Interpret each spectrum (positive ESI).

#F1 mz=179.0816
minor (≤ 10 %): 92.0496 [C6H6N+ loss of C3H5NO2], 96.0803 [C6H10N+ loss of C3HNO2], 105.9966, 108.0794, 109.0500, 118.0669, 121.0402 [C6H5N2O+ loss of C3H6O], 123.0945, 131.0616, 138.0214, 144.0806, 146.0774, 147.0899, 150.0532, 162.0551 [C9H8NO2+ loss of NH3]
intermediate (10–30 %): 94.0658 [C6H8N+ loss of C3H3NO2], 106.0629, 107.0726 [C7H9N+•], 108.0427, 121.0771 [C7H9N2+ loss of C2H2O2], 122.0599 [C7H8NO+ loss of C2H3NO], 122.0893, 133.0506, 134.0936, 135.0635, 135.0911, 136.0777, 137.1086, 153.1043, 160.0730, 162.0923, 177.1024
dominant (> 30 %): 110.0598 [C6H8NO+ loss of C3H3NO], 133.0749 [C8H9N2+ loss of CH2O2], 134.0603 [C8H8NO+ loss of CH3NO], 179.0811 [C9H11N2O2+ precursor]
Result: Ion formula C9H11N2O2+; adduct and structure open. RT 0.9 min.

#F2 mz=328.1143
intermediate (10–30 %): 108.0454 [C6H6NO+], 120.0446 [C7H6NO+], 122.0598 [C7H8NO+], 134.0598 [C8H8NO+], 148.0389 [C8H6NO2+], 156.0636, 160.0385 [C9H6NO2+], 176.0695 [C10H10NO2+], 186.0546 [C11H8NO2+], 195.0754 [C9H11N2O3+], 205.0612 [C10H9N2O3+], 225.0855 [C10H13N2O4+], 231.0756 [C12H11N2O3+ loss of CH7NO4], 233.0564 [C11H9N2O4+ loss of C2H9NO3], 247.0720 [C12H11N2O4+ loss of CH7NO3], 248.0554 [C12H10NO5+ loss of CH8N2O2], 250.0816 [C11H12N3O4+ loss of C2H6O3], 258.0387, 265.0798 [C12H13N2O5+ loss of CH5NO2], 276.0487, 311.1250
dominant (> 30 %): 136.0390 [C7H6NO2+], 147.0558 [C8H7N2O+], 162.0552 [C9H8NO2+], 166.0488 [C8H8NO3+], 178.0488 [C9H8NO3+], 179.0808 [C9H11N2O2+], 190.0492 [C10H8NO3+], 204.0646 [C11H10NO3+], 206.0439 [C10H8NO4+], 208.0606 [C10H10NO4+], 223.0712 [C10H11N2O4+], 234.0402 [C11H8NO5+ loss of C2H10N2O2], 251.0657 [C11H11N2O5+ loss of C2H7NO2], 275.0656 [C13H11N2O5+ loss of 2 H2O + NH3], 293.0758 [C13H13N2O6+ loss of H2O + NH3]
Result: Likely formula C13H17N3O7 ([M+H]+, ion C13H18N3O7+). RT 0.5 min.

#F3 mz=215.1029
minor (≤ 10 %): 93.0451 [C5H5N2+], 106.0677, 110.0782, 111.0574, 118.0527, 122.0814, 123.0914 [C7H11N2+ loss of C2H4O4], 124.0972, 130.0496 [C5H8NO3+ loss of C4H7NO], 134.0569, 138.0791, 150.0788, 152.0700 [C8H10NO2+ loss of CH5NO2], 162.0735, 197.0938, 213.1224, 215.1044 [C9H15N2O4+ precursor]
intermediate (10–30 %): 84.0466, 96.0693, 97.0756 [C5H9N2+], 107.0603 [C6H7N2+], 132.0667 [C5H10NO3+ loss of C4H5NO], 135.0545 [C7H7N2O+ loss of C2H8O3], 149.0704 [C8H9N2O+ loss of CH6O3], 151.0858 [C8H11N2O+ loss of CH2O2 + H2O], 161.0704 [C9H9N2O+ loss of 3 H2O], 179.0821 [C9H11N2O2+ loss of 2 H2O]
dominant (> 30 %): 95.0613 [C5H7N2+], 108.0687 [C6H8N2+•], 109.0764 [C6H9N2+], 121.0761 [C7H9N2+ loss of C2H6O4], 123.0549 [C6H7N2O+ loss of C3H8O3], 124.0626 [C6H8N2O+•], 125.0704 [C6H9N2O+ loss of C3H6O3], 133.0757 [C8H9N2+ loss of CH6O4], 137.0711 [C7H9N2O+ loss of C2H6O3]
Result: Likely formula C9H14N2O4 ([M+H]+, ion C9H15N2O4+). Likely class: Diazines. RT 0.8 min.
Structure candidates for C9H14N2O4 [M+H]+, most likely first: 1-(6-methylpyrazin-2-yl)butane-1,2,3,4-tetrol, Cc1cncc(C(O)C(O)C(O)CO)n1 21%; 1-(5-methylpyrazin-2-yl)butane-1,2,3,4-tetrol, Cc1cnc(C(O)C(O)C(O)CO)cn1 11%; other 68%

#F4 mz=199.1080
minor (≤ 10 %): 106.0628, 108.0427, 108.0777, 119.0609 [C7H7N2+ loss of C2H8O3], 122.0603 [C7H8NO+ loss of C2H7NO2], 125.1061 [C7H13N2+ loss of C2H2O3], 126.0545 [C6H8NO2+ loss of C3H7NO], 134.0582, 134.0818 [C5H12NO3+ loss of C4H3N], 136.0757 [C8H10NO+ loss of CH5NO2], 142.1349, 148.0782, 152.0921, 157.0793
intermediate (10–30 %): 94.0658 [C6H8N+], 95.0633, 96.0711, 107.0616, 108.0657 [C3H10NO3+ loss of C6H5N], 110.0828, 111.0906 [C6H11N2+ loss of C3H4O3], 120.0681 [C7H8N2+•], 121.0751 [C7H9N2+ loss of C2H6O3], 123.0539, 123.0876, 136.0958, 137.0709 [C7H9N2O+ loss of C2H6O2], 139.0840, 181.0981 [C9H13N2O2+ loss of H2O], 199.1058 [C9H15N2O3+ precursor]
dominant (> 30 %): 109.0747 [C6H9N2+ loss of C3H6O3], 122.0838 [C7H10N2+•], 133.0751 [C8H9N2+ loss of CH6O3], 135.0913, 138.0791 [C7H10N2O+•], 151.0854 [C8H11N2O+ loss of CH4O2]
Result: Likely formula C9H14N2O3 ([M+H]+, ion C9H15N2O3+). RT 1.0 min.

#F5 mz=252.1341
intermediate (10–30 %): 95.0564, 105.0714, 108.0661 [C3H10NO3+], 109.0758 [C6H9N2+], 121.0774, 122.0602 [C7H8NO+], 133.0753 [C8H9N2+], 135.0902, 138.1099, 145.0755 [C9H9N2+], 146.0813 [C6H12NO3+], 148.0741, 149.1059, 158.0837 [C10H10N2+•], 159.0891, 163.0864 [C9H11N2O+ loss of C3H7NO2], 164.1249, 165.1006, 173.0714 [C10H9N2O+ loss of C2H9NO2], 173.1058, 175.0864 [C10H11N2O+ loss of C2H7NO2], 188.0727, 189.0994, 190.0879, 190.1292, 207.1180, 237.1195
dominant (> 30 %): 125.1081 [C7H13N2+], 137.1076 [C8H13N2+], 147.0918, 163.1228 [C10H15N2+ loss of C2H3NO3], 206.1285 [C11H16N3O+ loss of CH2O2], 208.1441 [C11H18N3O+ loss of CO2], 234.1254, 235.1077 [C12H15N2O3+ loss of NH3], 252.1356 [C12H18N3O3+ precursor]
Result: Likely formula C12H17N3O3 ([M+H]+, ion C12H18N3O3+). RT 0.8 min.

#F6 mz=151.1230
minor (≤ 10 %): 96.0761, 96.1017, 97.0768, 98.0969 [C6H12N+ loss of C3H3N], 108.0424, 108.0785, 109.0497, 110.0822, 119.0568, 122.0661, 122.1035, 123.0598, 124.1133, 133.0742, 134.0674, 134.0907, 136.0361, 149.1044
intermediate (10–30 %): 95.0722, 107.0583, 109.0762 [C6H9N2+ loss of C3H6], 121.0747 [C7H9N2+ loss of C2H6], 137.1030
dominant (> 30 %): 94.0663 [C6H8N+ loss of C3H7N], 135.0911, 136.0991 [C8H12N2+•], 151.1221 [C9H15N2+ precursor]
Result: Likely formula C9H14N2 ([M+H]+, ion C9H15N2+). Likely class: Diazines. RT 0.9 min.
Structure candidates for C9H14N2 [M+H]+, most likely first: Diethylmethyl pyrazine, CCc1ncc(C)nc1CC 30%; 2-ethyl-3,5,6-trimethylpyrazine, CCc1nc(C)c(C)nc1C 22%; 3,5-diethyl-2-methylpyrazine, CCc1cnc(C)c(CC)n1 13%; 2,5-diethyl-3-methylpyrazine, CCc1cnc(CC)c(C)n1 11%; other 24%

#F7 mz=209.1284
minor (≤ 10 %): 120.0649, 122.0583, 123.0891, 149.1063 [C9H13N2+ loss of C2H4O2], 161.1046, 163.1224 [C10H15N2+ loss of CH2O2], 164.0723, 193.1010
intermediate (10–30 %): 96.0795 [C6H10N+], 106.0867 [C4H12NO2+], 107.0609 [C6H7N2+], 110.0808, 119.0621, 120.0800 [C8H10N+ loss of C3H7NO2], 121.0766 [C7H9N2+ loss of C4H8O2], 133.0714, 134.0979, 136.0952, 138.1139, 147.0917, 148.0744 [C9H10NO+ loss of C2H7NO], 150.0903 [C9H12NO+ loss of C2H5NO], 150.1082, 151.0866 [C8H11N2O+ loss of C3H6O], 151.1184, 163.0858 [C9H11N2O+ loss of C2H6O], 164.1074 [C10H14NO+ loss of CH3NO], 166.0877, 207.1099
dominant (> 30 %): 108.0685 [C6H8N2+•], 109.0756 [C6H9N2+], 122.0828 [C7H10N2+•], 135.0911, 137.1068 [C8H13N2+ loss of C3H4O2], 192.1015 [C11H14NO2+ loss of NH3], 209.1290 [C11H17N2O2+ precursor]
Result: Ion formula C11H17N2O2+; adduct and structure open. RT 0.8 min.

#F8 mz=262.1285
minor (≤ 10 %): 82.0660 [C5H8N+], 96.0478, 98.0608 [C5H8NO+], 99.0436 [C5H7O2+], 110.0965 [C7H12N+], 124.1134, 127.0376, 134.0828, 135.0917, 140.1064 [C8H14NO+], 145.0739, 149.0707, 157.0712, 159.0928, 163.1213, 168.0998, 169.1072, 172.0919, 175.0865, 186.1111 [C9H16NO3+ loss of C2H4O3], 217.1276, 218.1264, 219.1107
intermediate (10–30 %): 110.0594 [C6H8NO+], 117.0558 [C5H9O3+], 133.0753, 147.0919, 152.1072 [C9H14NO+], 170.1180 [C9H16NO2+ loss of C2H4O4], 173.1059, 178.0964, 180.1006 [C10H14NO2+ loss of CH6O4], 188.1301, 198.1110 [C10H16NO3+ loss of CH2O2 + H2O]
dominant (> 30 %): 128.0701 [C6H10NO2+], 216.1226 [C10H18NO4+ loss of CH2O2]
Result: Likely formula C11H19NO6 ([M+H]+, ion C11H20NO6+). RT 0.7 min.

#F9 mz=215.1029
minor (≤ 10 %): 80.0505 [C5H6N+], 92.0491 [C6H6N+], 94.0526, 97.0771 [C5H9N2+], 106.0651 [C7H8N+], 110.0804, 111.0553 [C5H7N2O+], 118.0525, 119.0599 [C7H7N2+ loss of C2H8O4], 122.0811, 126.0756, 134.0790, 135.0565, 136.0984, 138.0767, 149.0705 [C8H9N2O+ loss of CH6O3], 150.0816, 161.0698 [C9H9N2O+ loss of 3 H2O], 197.0938, 213.1227, 215.1022 [C9H15N2O4+ precursor]
intermediate (10–30 %): 95.0606 [C5H7N2+], 96.0684, 107.0608 [C6H7N2+], 121.0761 [C7H9N2+ loss of C2H6O4], 123.0555 [C6H7N2O+ loss of C3H8O3], 123.0918 [C7H11N2+ loss of C2H4O4], 133.0763 [C8H9N2+ loss of CH6O4], 151.0854 [C8H11N2O+ loss of CH2O2 + H2O], 179.0822 [C9H11N2O2+ loss of 2 H2O]
dominant (> 30 %): 108.0683 [C6H8N2+•], 109.0754 [C6H9N2+], 124.0627 [C6H8N2O+•], 125.0700 [C6H9N2O+ loss of C3H6O3], 137.0705 [C7H9N2O+ loss of C2H6O3]
Result: Likely formula C9H14N2O4 ([M+H]+, ion C9H15N2O4+). RT 0.8 min.
Structure candidates for C9H14N2O4 [M+H]+, most likely first: 1-(6-methylpyrazin-2-yl)butane-1,2,3,4-tetrol, Cc1cncc(C(O)C(O)C(O)CO)n1 21%; 1-(5-methylpyrazin-2-yl)butane-1,2,3,4-tetrol, Cc1cnc(C(O)C(O)C(O)CO)cn1 11%; other 68%

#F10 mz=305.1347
minor (≤ 10 %): 239.1037
intermediate (10–30 %): 107.0608, 121.0763 [C7H9N2+], 123.0551 [C6H7N2O+], 133.0761 [C8H9N2+], 134.0836 [C8H10N2+•], 135.0556 [C7H7N2O+], 135.0914, 136.0632 [C7H8N2O+•], 137.0707 [C7H9N2O+], 145.0756 [C9H9N2+], 150.0764, 162.0774 [C9H10N2O+•], 165.0657 [C8H9N2O2+], 175.0862 [C10H11N2O+], 177.0644, 179.0811 [C9H11N2O2+], 187.0864 [C11H11N2O+], 189.0652, 197.0903, 203.0807, 205.0957, 215.0811, 221.0917, 233.0930 [C12H13N2O3+ loss of H8O4], 251.1007, 269.1129 [C12H17N2O5+ loss of 2 H2O], 287.1231 [C12H19N2O6+ loss of H2O], 305.1340 [C12H21N2O7+ precursor]
dominant (> 30 %): 149.0704 [C8H9N2O+], 161.0703 [C9H9N2O+], 163.0866 [C9H11N2O+], 173.0711 [C10H9N2O+], 191.0812 [C10H11N2O2+], 209.0910 [C10H13N2O3+ loss of C2H8O4], 227.1031 [C10H15N2O4+ loss of C2H6O3]
Result: [M+H]+ of C12H20N2O7. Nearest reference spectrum Deoxyfructosazine, OCC(O)C(O)Cc1cnc(C(O)C(O)C(O)CO)cn1; the fit is partial, so an isomer is as likely. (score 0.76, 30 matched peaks). RT 0.4 min.

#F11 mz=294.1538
minor (≤ 10 %): 86.0965 [C5H12N+], 88.0395 [C3H6NO2+], 98.0975 [C6H12N+], 130.0501 [C5H8NO3+], 134.0617, 137.0701, 156.0640, 164.1027, 165.1019, 171.0922, 174.1028, 187.0858, 204.1127, 213.1294, 219.1161, 238.0681, 248.1050
intermediate (10–30 %): 121.0756, 128.1061 [C7H14NO+], 135.0903, 136.0961 [C5H14NO3+], 146.0811 [C6H12NO3+], 149.1076, 150.1069, 161.0698, 167.1149, 175.0867, 202.0957, 205.1007, 212.1278 [C11H18NO3+ loss of CH6O4], 216.0803, 231.1394, 248.1464, 276.1435 [C12H22NO6+ loss of H2O]
dominant (> 30 %): 230.1378 [C11H20NO4+ loss of CH2O2 + H2O], 258.1319 [C12H20NO5+ loss of 2 H2O]
Result: Likely formula C12H23NO7 ([M+H]+, ion C12H24NO7+). RT 0.7 min.
Structure candidates for C12H23NO7 [M+H]+, most likely first: CC(C)(C)C(N)C(=O)OCC(=O)C(O)C(O)C(O)CO 21%; other 79%

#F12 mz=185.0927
minor (≤ 10 %): 80.0489 [C5H6N+], 104.0494 [C7H6N+ loss of CH7NO3], 105.0458 [C6H5N2+ loss of C2H8O3], 113.0773, 118.0522, 122.0602 [C7H8NO+ loss of CH5NO2], 124.0615, 132.0653, 134.0486, 150.0757, 167.0802 [C8H11N2O2+ loss of H2O]
intermediate (10–30 %): 92.0492 [C6H6N+ loss of C2H7NO3], 106.0528 [C6H6N2+•], 108.0651, 111.0561 [C5H7N2O+ loss of C3H6O2], 120.0656, 122.0779, 123.0552 [C6H7N2O+ loss of C2H6O2], 137.0704 [C7H9N2O+ loss of CH4O2], 140.0709 [C7H10NO2+ loss of CH3NO]
dominant (> 30 %): 93.0456 [C5H5N2+ loss of C3H8O3], 94.0535 [C5H6N2+•], 95.0610 [C5H7N2+ loss of C3H6O3], 107.0607 [C6H7N2+ loss of C2H6O3], 112.0757 [C6H10NO+ loss of C2H3NO2], 119.0605 [C7H7N2+ loss of CH6O3], 121.0753 [C7H9N2+ loss of CH2O2 + H2O], 131.0599 [C8H7N2+ loss of 3 H2O], 149.0707 [C8H9N2O+ loss of 2 H2O]
Result: Likely formula C8H12N2O3 ([M+H]+, ion C8H13N2O3+). RT 0.8 min.
Structure candidates for C8H12N2O3 [M+H]+, most likely first: 4-pyrazin-2-ylbutane-1,2,3-triol, OCC(O)C(O)Cc1cnccn1 49%; 3-[3-(hydroxymethyl)pyrazin-2-yl]propane-1,2-diol, OCc1nccnc1CC(O)CO 4%; other 47%

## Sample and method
Source: Solanum tuberosum
Mass spectrometer: maXis Impact
Sample metadata: treatment: Chips; material: potato tuber; strain: Russet Burbank; flesh color: White; method: C18 reversed-phase, positive polarity, maXis Impact
Study: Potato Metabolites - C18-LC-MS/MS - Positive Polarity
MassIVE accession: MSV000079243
